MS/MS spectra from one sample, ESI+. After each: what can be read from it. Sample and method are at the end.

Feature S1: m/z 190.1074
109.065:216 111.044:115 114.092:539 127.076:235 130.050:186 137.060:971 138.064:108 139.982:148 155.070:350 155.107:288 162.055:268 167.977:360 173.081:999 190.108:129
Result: The ion is C8H16NO4+. (p = 0.99). Observed at 97 s.
Fragment ions: m/z 109.065 C7H9O+; m/z 111.044 C6H7O2+; m/z 127.076 C7H11O2+; m/z 137.060 C8H9O2+; m/z 155.070 C8H11O3+; m/z 173.081 C8H13O4+; m/z 190.108 C8H16NO4+ (precursor)

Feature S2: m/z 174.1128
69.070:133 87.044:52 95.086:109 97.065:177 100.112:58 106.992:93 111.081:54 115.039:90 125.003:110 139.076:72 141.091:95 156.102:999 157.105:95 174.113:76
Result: The ion is C8H16NO3+. (p = 0.94). Observed at 102 s.
Fragment ions: m/z 69.070 C5H9+; m/z 87.044 C4H7O2+; m/z 95.086 C7H11+; m/z 97.065 C6H9O+; m/z 100.112 C6H14N+; m/z 111.081 C7H11O+; m/z 115.039 C5H7O3+; m/z 139.076 C8H11O2+; m/z 156.102 C8H14NO2+; m/z 174.113 C8H16NO3+ (precursor)

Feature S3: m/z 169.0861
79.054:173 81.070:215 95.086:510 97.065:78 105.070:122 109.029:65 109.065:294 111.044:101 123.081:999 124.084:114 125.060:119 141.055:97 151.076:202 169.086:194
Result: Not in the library, but it fragments like Terrein (CCCC1CC(=O)C(=O)C1=O) offset by +14.0157 = +CH2. That gives C9H12O3 ([M+H]+). The formula is firmer than the structure. Observed at 101 s.
Fragment ions: m/z 79.054 C6H7+; m/z 81.070 C6H9+; m/z 95.086 C7H11+; m/z 97.065 C6H9O+; m/z 105.070 C8H9+; m/z 109.029 C6H5O2+; m/z 109.065 C7H9O+; m/z 111.044 C6H7O2+; m/z 123.081 C8H11O+; m/z 125.060 C7H9O2+; m/z 151.076 C9H11O2+; m/z 169.086 C9H13O3+ (precursor)

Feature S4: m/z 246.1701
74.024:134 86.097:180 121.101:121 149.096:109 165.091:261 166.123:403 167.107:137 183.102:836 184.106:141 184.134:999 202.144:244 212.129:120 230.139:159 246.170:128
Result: The ion is C12H24NO4+. (p = 0.99). Observed at 97 s.
Fragment ions: m/z 74.024 C2H4NO2+; m/z 86.097 C5H12N+; m/z 121.101 C9H13+; m/z 149.096 C10H13O+; m/z 165.091 C10H13O2+; m/z 166.123 C10H16NO+; m/z 167.107 C10H15O2+; m/z 183.102 C10H15O3+; m/z 184.134 C10H18NO2+; m/z 202.144 C10H20NO3+; m/z 212.129 C11H18NO3+; m/z 230.139 C11H20NO4+; m/z 246.170 C12H24NO4+ (precursor)

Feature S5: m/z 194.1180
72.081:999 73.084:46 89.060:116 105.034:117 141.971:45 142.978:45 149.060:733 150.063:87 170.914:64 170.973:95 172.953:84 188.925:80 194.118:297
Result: Likely formula C11H15NO2 ([M+H]+, ion C11H16NO2+). Likely class: Benzene and substituted derivatives. (p = 0.93). Observed at 103 s.
Ranked candidates for C11H15NO2 [M+H]+: 40% 2-(Dimethylamino)ethyl benzoate, CN(C)CCOC(=O)c1ccccc1; 60% none of these
Fragment ions: m/z 72.081 C4H10N+; m/z 105.034 C7H5O+; m/z 149.060 C9H9O2+; m/z 194.118 C11H16NO2+ (precursor)

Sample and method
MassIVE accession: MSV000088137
